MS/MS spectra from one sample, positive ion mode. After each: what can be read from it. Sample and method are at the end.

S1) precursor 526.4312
83.0857:3 85.1013:16[C6H13+] 87.0442:4 89.0598:100 97.1012:4 99.1170:2 101.0960:3 107.0702:3 111.1170:3 117.0912:5[C6H13O2+] 130.0867:3 133.0860:63 159.1380:3 177.1123:19 221.1392:2 227.2006:4 239.1493:3 271.2632:6[C17H35O2+] 283.1762:3 315.2895:3 327.2013:14[C14H31O8+] 509.4043:12[C27H57O8+]
Which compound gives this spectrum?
C27H60NO8+; most likely C27H56O8 as [M+NH4]+. No structure assigned. Class: Organooxygen compounds. (p = 0.96). Retention time: 668 s.
Structure candidates for C27H56O8 [M+NH4]+, most likely first: CCCCCCCCCCCCCOCCOCCOCCOCCOCCOCCOCCO (19%); CCCCCCCCCCCC(C)OCCOCCOCCOCCOCCOCCOCCO (in silico) (10%); something else (71%)

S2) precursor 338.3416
81.0701:41[C6H9+] 83.0857:69[C6H11+] 85.1013:18[C6H13+] 95.0855:43[C7H11+] 97.0648:18[C6H9O+] 97.1012:67[C7H13+] 100.0757:18[C5H10NO+] 107.0855:18[C8H11+] 109.1012:30[C8H13+] 111.0805:19[C7H11O+] 111.1168:31[C8H15+] 114.0914:22[C6H12NO+] 121.1012:30[C9H13+] 123.1168:16[C9H15+] 128.1071:16[C7H14NO+] 135.1169:34[C10H15+] 149.1326:25[C11H17+] 163.1481:16[C12H19+] 256.2635:36[C16H34NO+] 303.3046:38[C22H39+] 321.3154:44[C22H41O+] 338.3419:100[C22H44NO+ precursor]
Identity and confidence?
The ion is C22H44NO+. Class: Fatty Acyls. (p = 1.00). Retention time: 672 s.

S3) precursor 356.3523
81.0700:18[C6H9+] 83.0857:32[C6H11+] 85.1013:7[C6H13+] 93.0699:7[C7H9+] 95.0856:23[C7H11+] 97.0650:8[C6H9O+] 97.1012:30[C7H13+] 100.0757:9[C5H10NO+] 107.0856:8[C8H11+] 109.1013:16[C8H13+] 111.0805:8[C7H11O+] 111.1168:16[C8H15+] 114.0913:11[C6H12NO+] 121.1013:14[C9H13+] 123.1168:11[C9H15+] 128.1071:8[C7H14NO+] 135.1168:17[C10H15+] 149.1325:13[C11H17+] 163.1483:8[C12H19+] 303.3048:26[C22H39+] 321.3152:34[C22H41O+] 338.3419:100[C22H44NO+]
Annotation?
The ion is C22H46NO2+. Class: Fatty Acyls. (p = 1.00). Retention time: 673 s.

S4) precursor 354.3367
81.0701:80[C6H9+] 83.0857:80[C6H11+] 85.1013:22[C6H13+] 95.0856:88[C7H11+] 97.1012:100[C7H13+] 107.0856:17[C8H11+] 109.1013:49[C8H13+] 111.1169:55[C8H15+] 121.1013:21[C9H13+] 123.1169:27[C9H15+] 125.1325:18[C9H17+] 133.1013:19[C10H13+] 135.1169:22[C10H15+] 147.1167:17[C11H15+] 149.1325:17[C11H17+] 155.1433:19[C10H19O+] 175.1483:16[C13H19+] 245.2265:18 263.2374:21 301.2895:21[C22H37+] 319.2997:40[C22H39O+] 354.3374:32[C22H44NO2+ precursor]
What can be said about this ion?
The ion is C22H44NO2+. (p = 0.96). Retention time: 674 s.

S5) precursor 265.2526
79.0545:6[C6H7+] 81.0701:35[C6H9+] 83.0857:45[C6H11+] 85.1013:5[C6H13+] 93.0699:13[C7H9+] 95.0856:44[C7H11+] 97.0649:7[C6H9O+] 97.1012:44[C7H13+] 107.0856:14[C8H11+] 109.1012:28[C8H13+] 111.0805:11[C7H11O+] 111.1169:18[C8H15+] 121.1012:29[C9H13+] 123.1168:11[C9H15+] 135.1169:34[C10H15+] 137.1324:6[C10H17+] 149.1326:21[C11H17+] 151.1483:6[C11H19+] 163.1482:9[C12H19+] 165.1639:6[C12H21+] 247.2422:39[C18H31+] 265.2527:100[C18H33O+ precursor]
Identity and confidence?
The ion is C18H33O+. Class: Fatty Acyls. (p = 1.00). Retention time: 676 s.

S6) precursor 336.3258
81.0701:92[C6H9+] 83.0857:58[C6H11+] 93.0699:27[C7H9+] 95.0856:100[C7H11+] 97.1012:55[C7H13+] 107.0857:23[C8H11+] 109.1013:63[C8H13+] 111.1169:23[C8H15+] 121.1012:33[C9H13+] 123.1169:36[C9H15+] 133.1013:24[C10H13+] 135.1169:29[C10H15+] 147.1170:20[C11H15+] 152.1433:26[C10H18N+] 166.1591:21[C11H20N+] 180.1744:23[C12H22N+] 194.1905:75[C13H24N+] 208.2059:31[C14H26N+] 223.1806:38 301.2892:42[C22H37+] 319.3005:62[C22H39O+] 336.3268:21[C22H42NO+ precursor]
Annotation?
The ion is C22H42NO+. (p = 0.97). Retention time: 680 s.

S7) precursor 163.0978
81.0449:29[C4H5N2+] 82.0527:18 83.0605:2 95.0604:12[C5H7N2+] 97.0761:11[C5H9N2+] 98.0713:2 105.0447:2 107.0602:1 107.0855:2 108.0556:1 110.0712:1 120.0557:3 121.0647:1 121.0760:5[C7H9N2+] 121.1010:1 122.0713:100[C6H8N3+] 123.0791:19[C6H9N3+•] 136.0870:33[C7H10N3+] 140.0818:15 146.0711:3 163.0979:90[C8H11N4+ precursor]
Best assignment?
The ion is C8H11N4+. (p = 1.00). Retention time: 682 s.

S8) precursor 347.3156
76.0139:5 85.1013:18[C6H13+] 89.0598:100 95.0858:6[C7H11+] 107.0704:11[C4H11O3+] 133.0862:22 151.0968:41[C6H15O4+] 268.8788:6
What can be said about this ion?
The ion is C20H43O4+. Class: Organooxygen compounds. (p = 1.00). Retention time: 684 s.

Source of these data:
Source given for the study: environmental samples
MS platform: Q Exactive
Preparation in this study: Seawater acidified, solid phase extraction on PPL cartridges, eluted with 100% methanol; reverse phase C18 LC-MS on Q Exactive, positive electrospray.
Extract: solid phase extraction (PPL), methanol
Method: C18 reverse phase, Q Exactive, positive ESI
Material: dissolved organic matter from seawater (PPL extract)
Project: Lab ETNP 2017 and 2018
